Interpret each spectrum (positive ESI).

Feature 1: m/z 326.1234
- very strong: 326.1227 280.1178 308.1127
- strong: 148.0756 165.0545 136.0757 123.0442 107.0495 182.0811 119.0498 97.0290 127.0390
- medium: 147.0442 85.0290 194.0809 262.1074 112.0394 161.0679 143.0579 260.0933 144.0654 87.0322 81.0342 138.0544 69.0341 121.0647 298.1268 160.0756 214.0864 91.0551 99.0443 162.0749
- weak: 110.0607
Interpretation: Composition C15H20NO7+; not identified further. tR 0.3 min.
Annotated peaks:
  69.0341 = C4H5O+
  81.0342 = C5H5O+
  85.0290 = C4H5O2+
  91.0551 = C7H7+
  97.0290 = C5H5O2+
  99.0443 = C5H7O2+
  107.0495 = C7H7O+
  110.0607 = C6H8NO+
  112.0394 = C5H6NO2+
  119.0498 = C8H7O+
  121.0647 = C8H9O+
  123.0442 = C7H7O2+
  127.0390 = C6H7O3+ loss of C9H13NO4
  136.0757 = C8H10NO+ loss of C7H10O6
  138.0544 = C7H8NO2+ loss of C8H12O5
  144.0654 = C6H10NO3+ loss of C9H10O4
  147.0442 = C9H7O2+ loss of C6H13NO5
  148.0756 = C9H10NO+ loss of C6H10O6
  160.0756 = C10H10NO+ loss of C5H10O6
  165.0545 = C9H9O3+ loss of C6H11NO4
  182.0811 = C9H12NO3+ loss of C6H8O4
  194.0809 = C10H12NO3+ loss of C5H8O4
  214.0864 = C13H12NO2+ loss of C2H8O5
  260.0933 = C14H14NO4+ loss of CH6O3
  262.1074 = C14H16NO4+ loss of CH2O2 + H2O
  280.1178 = C14H18NO5+ loss of CH2O2
  308.1127 = C15H18NO6+ loss of H2O
  326.1227 = C15H20NO7+ precursor

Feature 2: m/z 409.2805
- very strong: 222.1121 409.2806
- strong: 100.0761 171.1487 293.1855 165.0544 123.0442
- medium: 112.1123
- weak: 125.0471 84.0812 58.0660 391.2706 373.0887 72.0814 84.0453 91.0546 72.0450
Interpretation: C21H37N4O4+; most likely C21H36N4O4 as [M+H]+. No structure assigned. Class: Phenols. tR 0.4 min.
Candidates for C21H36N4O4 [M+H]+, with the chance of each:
  CC(=O)NCCCNCCCCNCCCNC(=O)CCc1ccc(O)c(O)c1 (in silico), p=20%
  CC(=O)NCCCNCCCCN(CCCN)C(=O)CCc1ccc(O)c(O)c1 (in silico), p=3%
  something else, p=77%
Annotated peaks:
  100.0761 = C5H10NO+
  112.1123 = C7H14N+
  123.0442 = C7H7O2+
  165.0544 = C9H9O3+
  171.1487 = C9H19N2O+
  293.1855 = C16H25N2O3+ loss of C5H12N2O
  409.2806 = C21H37N4O4+ precursor

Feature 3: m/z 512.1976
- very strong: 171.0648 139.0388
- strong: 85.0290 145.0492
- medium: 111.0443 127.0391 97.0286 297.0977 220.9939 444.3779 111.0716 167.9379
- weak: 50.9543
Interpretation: C20H34NO14+; most likely C20H30O14 as [M+NH4]+. No structure assigned. tR 0.5 min.
Annotated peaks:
  85.0290 = C4H5O2+
  97.0286 = C5H5O2+
  111.0443 = C6H7O2+
  127.0391 = C6H7O3+
  139.0388 = C7H7O3+
  145.0492 = C6H9O4+
  171.0648 = C8H11O4+
  220.9939 = C6H5O9+

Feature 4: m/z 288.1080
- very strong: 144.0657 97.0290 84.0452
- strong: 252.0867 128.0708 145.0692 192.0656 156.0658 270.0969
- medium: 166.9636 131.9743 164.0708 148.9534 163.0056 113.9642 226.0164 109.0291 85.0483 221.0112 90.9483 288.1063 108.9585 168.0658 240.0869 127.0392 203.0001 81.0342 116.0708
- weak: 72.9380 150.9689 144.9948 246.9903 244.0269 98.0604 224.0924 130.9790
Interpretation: Composition C12H18NO7+; not identified further. tR 0.5 min.
Annotated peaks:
  81.0342 = C5H5O+
  84.0452 = C4H6NO+
  97.0290 = C5H5O2+ loss of C7H13NO5
  109.0291 = C6H5O2+ loss of C6H13NO5
  116.0708 = C5H10NO2+ loss of C7H8O5
  127.0392 = C6H7O3+ loss of C6H11NO4
  128.0708 = C6H10NO2+ loss of C6H8O5
  144.0657 = C6H10NO3+ loss of C6H8O4
  156.0658 = C7H10NO3+ loss of C5H8O4
  164.0708 = C9H10NO2+ loss of C3H8O5
  168.0658 = C8H10NO3+ loss of C4H8O4
  192.0656 = C10H10NO3+ loss of C2H8O4
  240.0869 = C11H14NO5+ loss of CH4O2
  252.0867 = C12H14NO5+ loss of 2 H2O
  270.0969 = C12H16NO6+ loss of H2O
  288.1063 = C12H18NO7+ precursor

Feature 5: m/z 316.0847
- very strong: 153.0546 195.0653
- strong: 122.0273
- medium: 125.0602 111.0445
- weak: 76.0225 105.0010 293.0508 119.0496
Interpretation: C13H18NO6S+; most likely C13H17NO6S as [M+H]+. No structure assigned. tR 0.6 min.
Candidates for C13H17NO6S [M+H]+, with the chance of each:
  COc1cc(C(CC(=O)O)SCC(N)C(=O)O)ccc1O (in silico), p=22%
  something else, p=78%
Annotated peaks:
  111.0445 = C6H7O2+
  122.0273 = C3H8NO2S+ loss of C10H10O4
  125.0602 = C7H9O2+ loss of C6H9NO4S
  153.0546 = C8H9O3+ loss of C5H9NO3S
  195.0653 = C10H11O4+ loss of C3H7NO2S

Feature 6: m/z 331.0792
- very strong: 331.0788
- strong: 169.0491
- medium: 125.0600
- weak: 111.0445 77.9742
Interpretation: C12H20KO8+; most likely C12H20O8 as [M+K]+. No structure assigned. Another ion of the same compound would help confirm this. tR 0.6 min.
Annotated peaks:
  111.0445 = C6H7O2+
  125.0600 = C7H9O2+
  169.0491 = C8H9O4+ loss of C4H11KO4
  331.0788 = C12H20KO8+ precursor

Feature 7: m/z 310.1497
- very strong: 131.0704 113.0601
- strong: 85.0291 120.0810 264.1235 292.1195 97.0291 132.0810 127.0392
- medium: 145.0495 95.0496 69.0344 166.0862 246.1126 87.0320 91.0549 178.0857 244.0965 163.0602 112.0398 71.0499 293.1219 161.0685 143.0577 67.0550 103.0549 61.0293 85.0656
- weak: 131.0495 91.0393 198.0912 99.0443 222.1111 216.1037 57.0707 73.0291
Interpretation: Composition C12H24NO8+; not identified further. tR 0.6 min.
Annotated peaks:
  61.0293 = C2H5O2+
  67.0550 = C5H7+
  69.0344 = C4H5O+
  71.0499 = C4H7O+
  85.0291 = C4H5O2+
  85.0656 = C5H9O+
  91.0549 = C7H7+
  95.0496 = C6H7O+
  97.0291 = C5H5O2+
  103.0549 = C8H7+
  113.0601 = C6H9O2+ loss of C6H15NO6
  127.0392 = C6H7O3+ loss of C6H17NO5
  131.0704 = C6H11O3+ loss of C6H13NO5
  145.0495 = C6H9O4+ loss of C6H15NO4
  163.0602 = C6H11O5+ loss of C6H13NO3
  166.0862 = C9H12NO2+ loss of C3H12O6

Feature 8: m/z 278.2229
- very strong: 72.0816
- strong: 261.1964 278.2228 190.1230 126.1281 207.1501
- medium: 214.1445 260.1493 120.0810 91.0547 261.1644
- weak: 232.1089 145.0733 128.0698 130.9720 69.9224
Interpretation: C16H28N3O+; most likely C16H27N3O as [M+H]+. No structure assigned. tR 0.6 min.
Candidates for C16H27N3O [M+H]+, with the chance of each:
  NCCCCNCCCCNC(=O)Cc1ccccc1 (in silico), p=18%
  Cc1ccc(C(=O)NCCCCNCCCCN)cc1 (in silico), p=4%
  something else, p=78%
Annotated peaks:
  72.0816 = C4H10N+
  91.0547 = C7H7+ loss of C9H21N3O
  120.0810 = C8H10N+ loss of C8H18N2O
  126.1281 = C8H16N+ loss of C8H12N2O
  190.1230 = C12H16NO+ loss of C4H12N2
  207.1501 = C12H19N2O+ loss of C4H9N
  261.1964 = C16H25N2O+ loss of NH3
  278.2228 = C16H28N3O+ precursor

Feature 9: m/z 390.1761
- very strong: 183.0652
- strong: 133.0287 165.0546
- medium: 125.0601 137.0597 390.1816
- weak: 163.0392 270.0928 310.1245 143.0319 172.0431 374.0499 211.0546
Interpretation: Best ion formula, uncertain: C17H28NO9+. tR 0.7 min.
Annotated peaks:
  125.0601 = C7H9O2+
  133.0287 = C8H5O2+
  137.0597 = C8H9O2+
  165.0546 = C9H9O3+
  183.0652 = C9H11O4+

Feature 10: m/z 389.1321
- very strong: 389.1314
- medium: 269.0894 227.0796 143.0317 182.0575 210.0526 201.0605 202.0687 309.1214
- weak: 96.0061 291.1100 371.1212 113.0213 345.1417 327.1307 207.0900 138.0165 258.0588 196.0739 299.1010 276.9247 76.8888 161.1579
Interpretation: C17H22N2NaO7+; most likely C17H22N2O7 as [M+Na]+. No structure assigned. tR 0.7 min.
Candidates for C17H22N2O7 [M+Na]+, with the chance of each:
  O=CC(NC(Cc1c[nH]c2ccccc12)C(=O)O)C(O)C(O)C(O)CO (in silico), p=20%
  O=C(O)C(Cc1c[nH]c2ccccc12)NCC(=O)C(O)C(O)C(O)CO, p=7%
  something else, p=73%
Annotated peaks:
  96.0061 = C2H3NNaO2+
  113.0213 = C3H6NaO3+
  138.0165 = C4H5NNaO3+
  143.0317 = C4H8NaO4+
  182.0575 = C10H9NNaO+
  196.0739 = C11H11NNaO+ loss of C6H11NO6
  202.0687 = C6H13NNaO5+ loss of C11H9NO2
  207.0900 = C12H12N2Na+ loss of C5H10O7
  210.0526 = C11H9NNaO2+ loss of C6H13NO5
  227.0796 = C11H12N2NaO2+ loss of C6H10O5
  258.0588 = C8H13NNaO7+ loss of C9H9N
  269.0894 = C13H14N2NaO3+ loss of C4H8O4
  299.1010 = C14H16N2NaO4+ loss of C3H6O3
  309.1214 = C16H18N2NaO3+ loss of CH4O4
  345.1417 = C16H22N2NaO5+ loss of CO2
  371.1212 = C17H20N2NaO6+ loss of H2O
  389.1314 = C17H22N2NaO7+ precursor

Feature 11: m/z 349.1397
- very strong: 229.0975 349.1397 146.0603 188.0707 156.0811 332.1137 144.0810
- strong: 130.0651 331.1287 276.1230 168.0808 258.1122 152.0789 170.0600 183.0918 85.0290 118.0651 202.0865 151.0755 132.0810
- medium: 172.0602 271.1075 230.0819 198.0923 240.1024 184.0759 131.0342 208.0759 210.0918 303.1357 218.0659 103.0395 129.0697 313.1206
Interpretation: Composition C17H21N2O6+; not identified further. tR 0.7 min.
Annotated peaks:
  85.0290 = C4H5O2+
  103.0395 = C4H7O3+
  118.0651 = C8H8N+
  129.0697 = C10H9+
  130.0651 = C9H8N+
  131.0342 = C5H7O4+
  132.0810 = C9H10N+
  144.0810 = C10H10N+
  146.0603 = C9H8NO+
  151.0755 = C9H11O2+ loss of C8H10N2O4
  156.0811 = C11H10N+ loss of C6H11NO6
  168.0808 = C12H10N+ loss of C5H11NO6
  170.0600 = C11H8NO+ loss of C6H13NO5
  172.0602 = C7H10NO4+ loss of C10H11NO2
  183.0918 = C12H11N2+ loss of C5H10O6
  184.0759 = C12H10NO+ loss of C5H11NO5
  188.0707 = C11H10NO2+ loss of C6H11NO4
  198.0923 = C13H12NO+ loss of C4H9NO5
  202.0865 = C12H12NO2+ loss of C5H9NO4
  208.0759 = C14H10NO+ loss of C3H11NO5
  210.0918 = C14H12NO+ loss of C3H9NO5
  218.0659 = C8H12NO6+ loss of C9H9N
  229.0975 = C13H13N2O2+ loss of C4H8O4
  230.0819 = C13H12NO3+ loss of C4H9NO3
  240.1024 = C15H14NO2+ loss of C2H7NO4
  258.1122 = C15H16NO3+ loss of C2H5NO3
  271.1075 = C15H15N2O3+ loss of C2H6O3
  276.1230 = C15H18NO4+ loss of C2H3NO2
  303.1357 = C16H19N2O4+ loss of CH2O2
  331.1287 = C17H19N2O5+ loss of H2O
  332.1137 = C17H18NO6+ loss of NH3
  349.1397 = C17H21N2O6+ precursor

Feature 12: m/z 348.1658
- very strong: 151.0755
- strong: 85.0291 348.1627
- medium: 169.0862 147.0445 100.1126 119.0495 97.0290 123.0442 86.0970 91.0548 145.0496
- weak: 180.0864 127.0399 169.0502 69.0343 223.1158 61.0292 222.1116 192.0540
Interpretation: Composition C15H26NO8+; not identified further. tR 0.7 min.
Annotated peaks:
  85.0291 = C4H5O2+
  91.0548 = C7H7+
  97.0290 = C5H5O2+
  119.0495 = C8H7O+
  123.0442 = C7H7O2+
  145.0496 = C6H9O4+
  147.0445 = C9H7O2+
  151.0755 = C9H11O2+ loss of C6H15NO6
  169.0862 = C9H13O3+ loss of C6H13NO5
  348.1627 = C15H26NO8+ precursor

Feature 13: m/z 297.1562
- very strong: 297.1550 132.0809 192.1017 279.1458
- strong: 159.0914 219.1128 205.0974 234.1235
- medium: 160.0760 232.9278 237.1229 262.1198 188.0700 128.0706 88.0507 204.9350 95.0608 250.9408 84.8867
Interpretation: Best ion formula, uncertain: C13H21N4O4+. tR 0.7 min.
Candidates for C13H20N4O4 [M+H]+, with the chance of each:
  COC(=O)C(CCCNC(=N)N)n1c(C=O)ccc1CO (in silico), p=15%
  something else, p=85%
Annotated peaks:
  95.0608 = C5H7N2+
  128.0706 = C6H10NO2+ loss of C7H11N3O2
  132.0809 = C9H10N+ loss of C4H11N3O4
  159.0914 = C10H11N2+ loss of C3H10N2O4
  160.0760 = C10H10NO+ loss of C3H11N3O3
  192.1017 = C11H14NO2+ loss of C2H7N3O2
  205.0974 = C11H13N2O2+ loss of C2H8N2O2
  219.1128 = C12H15N2O2+ loss of CH6N2O2
  234.1235 = C12H16N3O2+ loss of CH5NO2
  262.1198 = C13H16N3O3+ loss of H2O + NH3
  279.1458 = C13H19N4O3+ loss of H2O
  297.1550 = C13H21N4O4+ precursor

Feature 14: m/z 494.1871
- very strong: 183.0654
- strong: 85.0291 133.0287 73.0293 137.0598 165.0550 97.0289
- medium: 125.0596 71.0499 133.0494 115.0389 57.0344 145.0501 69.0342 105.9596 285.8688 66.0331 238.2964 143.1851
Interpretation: C20H32NO13+; most likely C20H28O13 as [M+NH4]+. No structure assigned. Class: Organooxygen compounds. tR 0.7 min.
Annotated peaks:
  57.0344 = C3H5O+
  69.0342 = C4H5O+
  71.0499 = C4H7O+
  73.0293 = C3H5O2+
  85.0291 = C4H5O2+
  97.0289 = C5H5O2+
  115.0389 = C5H7O3+
  125.0596 = C7H9O2+
  133.0287 = C8H5O2+
  133.0494 = C5H9O4+
  137.0598 = C8H9O2+
  145.0501 = C6H9O4+
  165.0550 = C9H9O3+
  183.0654 = C9H11O4+

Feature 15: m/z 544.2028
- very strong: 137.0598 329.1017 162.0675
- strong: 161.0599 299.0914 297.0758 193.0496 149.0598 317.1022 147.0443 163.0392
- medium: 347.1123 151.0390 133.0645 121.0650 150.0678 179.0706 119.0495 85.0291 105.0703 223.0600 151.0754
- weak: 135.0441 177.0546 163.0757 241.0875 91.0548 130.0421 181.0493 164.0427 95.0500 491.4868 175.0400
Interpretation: C24H34NO13+; most likely C24H30O13 as [M+NH4]+. No structure assigned. Class: Lignan glycosides. tR 0.8 min.
Annotated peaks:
  85.0291 = C4H5O2+
  105.0703 = C8H9+
  119.0495 = C8H7O+
  121.0650 = C8H9O+
  133.0645 = C9H9O+
  137.0598 = C8H9O2+
  147.0443 = C9H7O2+
  149.0598 = C9H9O2+
  151.0390 = C8H7O3+
  151.0754 = C9H11O2+
  161.0599 = C10H9O2+
  162.0675 = C10H10O2+•
  163.0392 = C9H7O3+
  179.0706 = C10H11O3+
  193.0496 = C10H9O4+
  223.0600 = C11H11O5+
  297.0758 = C17H13O5+
  299.0914 = C17H15O5+
  317.1022 = C17H17O6+
  347.1123 = C18H19O7+ loss of C6H15NO6

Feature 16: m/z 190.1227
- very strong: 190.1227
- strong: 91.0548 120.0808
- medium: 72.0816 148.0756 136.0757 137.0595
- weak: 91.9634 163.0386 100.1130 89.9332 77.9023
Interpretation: Composition C12H16NO+; not identified further. tR 0.9 min.
Annotated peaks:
  72.0816 = C4H10N+ loss of C8H6O
  91.0548 = C7H7+ loss of C5H9NO
  120.0808 = C8H10N+ loss of C4H6O
  136.0757 = C8H10NO+ loss of C4H6
  148.0756 = C9H10NO+ loss of C3H6
  190.1227 = C12H16NO+ precursor

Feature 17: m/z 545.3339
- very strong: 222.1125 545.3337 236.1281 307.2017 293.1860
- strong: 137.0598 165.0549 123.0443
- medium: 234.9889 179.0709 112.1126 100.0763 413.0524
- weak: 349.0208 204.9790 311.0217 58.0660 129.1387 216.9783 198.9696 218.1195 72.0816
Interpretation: C29H45N4O6+; most likely C29H44N4O6 as [M+H]+. No structure assigned. Class: Phenols. tR 0.9 min.
Candidates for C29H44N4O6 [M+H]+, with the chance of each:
  COc1cc(CCC(=O)NCCCNCCCCNCCCNC(=O)CCc2ccc(O)c(O)c2)ccc1O (in silico), p=11%
  COc1ccc(CCC(=O)NCCCNCCCCNCCCNC(=O)CCc2ccc(O)c(O)c2)cc1O (in silico), p=6%
  something else, p=83%
Annotated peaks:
  100.0763 = C5H10NO+
  112.1126 = C7H14N+
  123.0443 = C7H7O2+
  137.0598 = C8H9O2+
  165.0549 = C9H9O3+
  179.0709 = C10H11O3+
  222.1125 = C12H16NO3+
  236.1281 = C13H18NO3+
  293.1860 = C16H25N2O3+
  307.2017 = C17H27N2O3+
  545.3337 = C29H45N4O6+ precursor

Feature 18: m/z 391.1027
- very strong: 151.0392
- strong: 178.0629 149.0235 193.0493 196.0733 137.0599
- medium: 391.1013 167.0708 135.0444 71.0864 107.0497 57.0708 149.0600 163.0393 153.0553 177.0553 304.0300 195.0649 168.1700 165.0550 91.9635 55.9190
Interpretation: Best ion formula, uncertain: C19H19O9+. tR 1.1 min.
Annotated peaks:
  57.0708 = C4H9+
  71.0864 = C5H11+
  107.0497 = C7H7O+
  135.0444 = C8H7O2+
  137.0599 = C8H9O2+
  149.0235 = C8H5O3+
  149.0600 = C9H9O2+
  151.0392 = C8H7O3+
  153.0553 = C8H9O3+
  163.0393 = C9H7O3+
  165.0550 = C9H9O3+
  167.0708 = C9H11O3+
  177.0553 = C10H9O3+
  178.0629 = C10H10O3+•
  193.0493 = C10H9O4+ loss of C9H10O5
  195.0649 = C10H11O4+ loss of C9H8O5
  196.0733 = C10H12O4+•
  391.1013 = C19H19O9+ precursor

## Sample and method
Organism: Solanum tuberosum
Acquired on: Orbitrap
Extract: methanol with 1% acetic acid
Material: tuber skin (periderm)
Tags: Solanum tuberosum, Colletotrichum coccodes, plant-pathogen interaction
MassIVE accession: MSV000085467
